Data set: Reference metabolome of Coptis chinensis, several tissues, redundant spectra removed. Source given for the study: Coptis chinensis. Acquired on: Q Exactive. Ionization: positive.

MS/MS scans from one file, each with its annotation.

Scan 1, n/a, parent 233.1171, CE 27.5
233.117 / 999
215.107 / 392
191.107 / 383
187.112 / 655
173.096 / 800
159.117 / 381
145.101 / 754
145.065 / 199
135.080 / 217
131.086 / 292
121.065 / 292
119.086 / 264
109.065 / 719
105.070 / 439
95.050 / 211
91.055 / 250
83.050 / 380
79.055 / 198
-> Fragment formulas: 215.107 C14H15O2+, 187.112 C13H15O+, 173.096 C12H13O+, 145.101 C11H13+, 109.065 C7H9O+, 105.070 C8H9+. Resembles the [M+H-2H2O]+ spectrum of Dihydroartemisinin (CC1CCC2C(C)C(O)OC3OC4(C)CCC1C32OO4, m/z 249.1485); the precursor differs by -CH4. (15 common, 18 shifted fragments) Ion formula C14H17O3+. Treat the relationship as a lead only.

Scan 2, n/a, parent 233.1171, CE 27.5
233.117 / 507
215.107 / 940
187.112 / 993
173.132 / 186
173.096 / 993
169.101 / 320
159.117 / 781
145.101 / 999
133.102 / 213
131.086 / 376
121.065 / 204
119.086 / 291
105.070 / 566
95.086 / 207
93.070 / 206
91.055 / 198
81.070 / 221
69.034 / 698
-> Assigned ions: 215.107 C14H15O2+, 187.112 C13H15O+, 173.096 C12H13O+, 159.117 C12H15+, 145.101 C11H13+, 69.034 C4H5O+. Composition C14H17O3+; not identified further.

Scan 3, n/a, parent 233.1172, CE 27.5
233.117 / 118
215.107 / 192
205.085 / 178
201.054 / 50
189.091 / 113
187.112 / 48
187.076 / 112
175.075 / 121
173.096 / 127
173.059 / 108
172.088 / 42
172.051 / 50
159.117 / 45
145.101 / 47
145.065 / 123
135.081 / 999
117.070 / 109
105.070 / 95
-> Main product ions: 215.107 C14H15O2+, 173.096 C12H13O+, 135.081 C9H11O+. Composition C14H17O3+; not identified further.

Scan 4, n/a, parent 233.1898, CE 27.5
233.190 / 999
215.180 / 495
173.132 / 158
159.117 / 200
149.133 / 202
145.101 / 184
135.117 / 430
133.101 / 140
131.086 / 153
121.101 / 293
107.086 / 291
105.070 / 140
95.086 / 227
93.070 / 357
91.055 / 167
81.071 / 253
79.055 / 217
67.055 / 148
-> Fragment formulas: 215.180 C16H23+, 135.117 C10H15+. Composition C16H25O+; not identified further.

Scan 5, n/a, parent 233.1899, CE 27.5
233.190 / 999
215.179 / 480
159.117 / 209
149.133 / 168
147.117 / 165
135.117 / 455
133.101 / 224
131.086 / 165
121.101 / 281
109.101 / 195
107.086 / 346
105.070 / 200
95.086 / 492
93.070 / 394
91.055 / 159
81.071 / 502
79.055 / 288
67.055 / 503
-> Peaks explained: 215.179 C16H23+, 95.086 C7H11+, 81.071 C6H9+, 67.055 C5H7+. Composition C16H25O+; not identified further.

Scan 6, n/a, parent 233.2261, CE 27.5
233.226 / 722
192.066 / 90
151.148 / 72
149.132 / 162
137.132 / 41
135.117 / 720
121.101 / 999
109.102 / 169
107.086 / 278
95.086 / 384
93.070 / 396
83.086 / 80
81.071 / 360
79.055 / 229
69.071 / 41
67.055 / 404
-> Peaks explained: 135.117 C10H15+, 121.101 C9H13+, 67.055 C5H7+. Composition C17H29+; not identified further.
Structure candidates for C17H30O [M+H-H2O]+, most likely first: 0.11 heptadeca-7,9,12-trien-6-ol, CCCCC=CCC=CC=CC(O)CCCCC; 0.04 C=CCCCCCC(O)C=CC=CCCCCC (in silico); 0.85 none of these

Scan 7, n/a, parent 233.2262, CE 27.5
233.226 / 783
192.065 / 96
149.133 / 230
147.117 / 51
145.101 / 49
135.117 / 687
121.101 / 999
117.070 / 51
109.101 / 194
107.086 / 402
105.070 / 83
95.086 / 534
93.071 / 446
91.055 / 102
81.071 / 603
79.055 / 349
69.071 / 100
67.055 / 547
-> Main product ions: 135.117 C10H15+, 121.101 C9H13+, 95.086 C7H11+, 93.071 C7H9+, 81.071 C6H9+, 67.055 C5H7+. Composition C17H29+; not identified further.

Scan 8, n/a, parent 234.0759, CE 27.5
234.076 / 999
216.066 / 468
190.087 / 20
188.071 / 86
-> Main product ions: 216.066 C12H10NO3+, 190.087 C11H12NO2+, 188.071 C11H10NO2+. Likely formula C12H11NO4 ([M+H]+, ion C12H12NO4+).

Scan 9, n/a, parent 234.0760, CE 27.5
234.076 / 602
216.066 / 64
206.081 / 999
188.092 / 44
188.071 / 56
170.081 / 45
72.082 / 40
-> Assigned ions: 216.066 C12H10NO3+, 206.081 C11H12NO3+. Likely formula C12H11NO4 ([M+H]+, ion C12H12NO4+).
Structure candidates for C12H11NO4 [M+H]+, most likely first: 0.13 4,8-dimethoxyquinoline-2-carboxylic acid, COc1cc(C(=O)O)nc2c(OC)cccc12; 0.04 6,8-dimethoxyquinoline-2-carboxylic acid, COc1cc(OC)c2nc(C(=O)O)ccc2c1; 0.03 5,8-dimethoxyisoquinoline-3-carboxylic acid, COc1ccc(OC)c2cc(C(=O)O)ncc12; 0.80 none of these

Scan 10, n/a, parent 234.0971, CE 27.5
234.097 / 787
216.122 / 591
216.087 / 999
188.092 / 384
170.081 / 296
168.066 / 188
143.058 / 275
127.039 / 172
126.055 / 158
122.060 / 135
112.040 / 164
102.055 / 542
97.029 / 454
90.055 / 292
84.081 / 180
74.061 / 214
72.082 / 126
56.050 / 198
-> Main product ions: 216.087 C9H14NO5+, 102.055 C4H8NO2+, 97.029 C5H5O2+. Composition C9H16NO6+; not identified further. Class: Carboxylic acids and derivatives.

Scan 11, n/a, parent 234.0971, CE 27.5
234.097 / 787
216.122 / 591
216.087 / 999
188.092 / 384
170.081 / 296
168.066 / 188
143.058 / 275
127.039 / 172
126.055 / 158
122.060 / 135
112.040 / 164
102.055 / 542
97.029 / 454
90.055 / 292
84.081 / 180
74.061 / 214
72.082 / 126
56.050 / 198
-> Fragments: 216.087 C9H14NO5+, 188.092 C8H14NO4+, 102.055 C4H8NO2+, 97.029 C5H5O2+. Composition C9H16NO6+; not identified further. Class: Carboxylic acids and derivatives.

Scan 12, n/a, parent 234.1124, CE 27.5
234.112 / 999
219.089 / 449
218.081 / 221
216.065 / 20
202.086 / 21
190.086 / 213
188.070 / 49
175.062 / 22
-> Assigned ions: 218.081 C12H12NO3+, 202.086 C12H12NO2+, 190.086 C11H12NO2+, 188.070 C11H10NO2+. Composition C13H16NO3+; not identified further.

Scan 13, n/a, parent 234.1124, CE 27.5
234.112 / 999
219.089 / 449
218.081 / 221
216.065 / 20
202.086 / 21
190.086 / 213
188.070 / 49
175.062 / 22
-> Main product ions: 218.081 C12H12NO3+, 190.086 C11H12NO2+, 188.070 C11H10NO2+. Composition C13H16NO3+; not identified further.

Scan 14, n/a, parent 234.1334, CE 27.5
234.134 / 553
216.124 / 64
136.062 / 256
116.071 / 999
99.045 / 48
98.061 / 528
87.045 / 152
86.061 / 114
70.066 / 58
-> Fragment formulas: 216.124 C10H18NO4+, 116.071 C5H10NO2+, 98.061 C5H8NO+, 87.045 C4H7O2+, 86.061 C4H8NO+, 70.066 C4H8N+. Likely formula C10H19NO5 ([M+H]+, ion C10H20NO5+). Class: Carboxylic acids and derivatives.
Structure candidates for C10H19NO5 [M+H]+, most likely first: 0.36 Hopantenic acid, CC(C)(CO)C(O)C(=O)NCCCC(=O)O; 0.64 none of these

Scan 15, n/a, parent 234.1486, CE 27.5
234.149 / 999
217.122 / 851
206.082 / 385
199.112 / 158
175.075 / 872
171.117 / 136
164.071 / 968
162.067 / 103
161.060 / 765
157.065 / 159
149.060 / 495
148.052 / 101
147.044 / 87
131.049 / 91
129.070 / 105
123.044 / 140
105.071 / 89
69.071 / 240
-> Assigned ions: 175.075 C11H11O2+, 164.071 C9H10NO2+. Composition C14H20NO2+; not identified further.

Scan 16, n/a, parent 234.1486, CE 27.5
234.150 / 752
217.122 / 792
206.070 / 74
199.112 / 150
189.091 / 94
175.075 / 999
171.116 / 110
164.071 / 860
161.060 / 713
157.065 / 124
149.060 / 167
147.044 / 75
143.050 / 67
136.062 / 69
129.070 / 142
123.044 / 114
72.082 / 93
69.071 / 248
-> Composition C14H20NO2+; not identified further.

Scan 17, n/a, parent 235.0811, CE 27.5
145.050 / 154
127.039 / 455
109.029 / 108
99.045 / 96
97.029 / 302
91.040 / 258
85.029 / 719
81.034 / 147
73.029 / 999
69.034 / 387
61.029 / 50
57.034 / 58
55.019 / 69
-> Main product ions: 127.039 C6H7O3+, 97.029 C5H5O2+, 91.040 C3H7O3+, 85.029 C4H5O2+, 73.029 C3H5O2+, 69.034 C4H5O+. Composition C9H15O7+; not identified further.

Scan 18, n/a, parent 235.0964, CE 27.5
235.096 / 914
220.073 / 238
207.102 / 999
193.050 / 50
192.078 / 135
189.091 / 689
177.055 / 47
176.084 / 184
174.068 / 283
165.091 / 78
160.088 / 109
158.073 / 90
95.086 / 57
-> Assigned ions: 207.102 C12H15O3+, 193.050 C10H9O4+, 189.091 C12H13O2+, 177.055 C10H9O3+, 165.091 C10H13O2+, 95.086 C7H11+. Likely formula C13H14O4 ([M+H]+, ion C13H15O4+).

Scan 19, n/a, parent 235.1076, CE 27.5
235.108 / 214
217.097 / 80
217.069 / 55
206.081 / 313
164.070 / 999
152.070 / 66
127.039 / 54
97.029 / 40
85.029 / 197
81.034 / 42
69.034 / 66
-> Main product ions: 206.081 C11H12NO3+, 164.070 C9H10NO2+. Likely formula C12H14N2O3 ([M+H]+, ion C12H15N2O3+).
Structure candidates for C12H14N2O3 [M+H]+, most likely first: 0.10 N-(2,3-dihydro-1,4-benzodioxin-6-yl)azetidine-3-carboxamide, O=C(Nc1ccc2c(c1)OCCO2)C1CNC1; 0.90 none of these

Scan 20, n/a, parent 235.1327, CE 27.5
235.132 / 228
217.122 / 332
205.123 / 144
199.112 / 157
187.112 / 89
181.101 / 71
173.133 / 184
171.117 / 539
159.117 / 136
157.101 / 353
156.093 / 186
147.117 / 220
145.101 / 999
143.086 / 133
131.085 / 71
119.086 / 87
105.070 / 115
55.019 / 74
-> Fragment formulas: 217.122 C14H17O2+, 173.133 C13H17+, 171.117 C13H15+, 157.101 C12H13+, 147.117 C11H15+, 145.101 C11H13+. Likely formula C14H18O3 ([M+H]+, ion C14H19O3+).
Structure candidates for C14H18O3 [M+H]+, most likely first: 0.13 Pterosin G, Cc1cc2c(c(C)c1CCO)C(=O)C(CO)C2; 0.04 CC1=CC2CC(C)(C)C(O)C2C2=C1COC2=O; 0.83 none of these

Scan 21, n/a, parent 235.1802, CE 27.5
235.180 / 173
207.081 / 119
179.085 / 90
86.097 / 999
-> Likely formula C14H22N2O ([M+H]+, ion C14H23N2O+).

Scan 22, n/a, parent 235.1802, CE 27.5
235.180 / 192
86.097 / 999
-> Likely formula C14H22N2O ([M+H]+, ion C14H23N2O+).

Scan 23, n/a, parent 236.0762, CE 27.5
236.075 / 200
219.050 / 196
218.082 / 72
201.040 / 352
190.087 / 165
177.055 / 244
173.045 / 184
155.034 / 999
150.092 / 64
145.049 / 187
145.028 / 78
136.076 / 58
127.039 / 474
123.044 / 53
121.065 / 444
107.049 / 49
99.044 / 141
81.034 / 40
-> Main product ions: 219.050 C8H11O7+, 201.040 C8H9O6+, 173.045 C7H9O5+, 155.034 C7H7O4+, 145.049 C6H9O4+, 127.039 C6H7O3+. Likely formula C8H10O7 ([M+NH4]+, ion C8H14NO7+).

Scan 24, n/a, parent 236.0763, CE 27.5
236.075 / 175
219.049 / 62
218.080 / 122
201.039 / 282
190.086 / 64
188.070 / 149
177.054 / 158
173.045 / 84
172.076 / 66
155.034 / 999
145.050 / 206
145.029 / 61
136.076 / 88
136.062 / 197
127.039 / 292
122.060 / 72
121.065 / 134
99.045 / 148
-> Fragment formulas: 201.039 C8H9O6+, 155.034 C7H7O4+, 145.050 C6H9O4+, 127.039 C6H7O3+. Likely formula C8H10O7 ([M+NH4]+, ion C8H14NO7+).

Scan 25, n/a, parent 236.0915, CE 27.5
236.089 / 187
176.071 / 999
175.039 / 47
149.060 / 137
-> Peaks explained: 176.071 C10H10NO2+, 175.039 C10H7O3+, 149.060 C9H9O2+. Best ion formula, uncertain: C12H14NO4+.

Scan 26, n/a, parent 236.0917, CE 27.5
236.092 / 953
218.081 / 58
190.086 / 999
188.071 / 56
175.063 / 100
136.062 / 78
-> Main product ions: 218.081 C12H12NO3+, 190.086 C11H12NO2+, 188.071 C11H10NO2+. Likely formula C12H13NO4 ([M+H]+, ion C12H14NO4+).
Structure candidates for C12H13NO4 [M+H]+, most likely first: 0.30 2-(2-oxopropanoylamino)-3-phenylpropanoic acid, CC(=O)C(=O)NC(Cc1ccccc1)C(=O)O; 0.09 2-[[(2S)-oxirane-2-carbonyl]amino]-3-phenylpropanoic acid, O=C(O)C(Cc1ccccc1)NC(=O)C1CO1; 0.61 none of these

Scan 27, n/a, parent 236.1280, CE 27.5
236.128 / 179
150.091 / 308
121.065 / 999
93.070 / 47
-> Fragment formulas: 150.091 C9H12NO+, 121.065 C8H9O+, 93.070 C7H9+. Composition C13H18NO3+; not identified further.
Structure candidates for C13H17NO3 [M+H]+, most likely first: 0.30 N-[2-(4-hydroxyphenyl)ethyl]-4-oxopentanamide, CC(=O)CCC(=O)NCCc1ccc(O)cc1; 0.70 none of these

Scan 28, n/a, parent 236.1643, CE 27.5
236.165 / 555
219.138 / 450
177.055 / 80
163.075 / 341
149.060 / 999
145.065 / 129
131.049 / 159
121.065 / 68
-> Main product ions: 219.138 C14H19O2+, 163.075 C10H11O2+, 149.060 C9H9O2+, 121.065 C8H9O+. Composition C14H22NO2+; not identified further. Class: Tetrahydroisoquinolines.

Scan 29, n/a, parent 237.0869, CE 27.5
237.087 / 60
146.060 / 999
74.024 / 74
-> Peaks explained: 146.060 C9H8NO+, 74.024 C2H4NO2+. Composition C11H13N2O4+; not identified further.
Structure candidates for C11H12N2O4 [M+H]+, most likely first: 0.34 3-(3-hydroxy-2-oxo-2,3-dihydro-1H-indol-3-yl)-alanine, NC(CC1(O)C(=O)Nc2ccccc21)C(=O)O; 0.06 O=C(O)C(Cc1c[nH]c2ccc(O)cc12)NO; 0.04 Formylkynurenine, NC(CC(=O)c1ccccc1NC=O)C(=O)O; 0.56 none of these
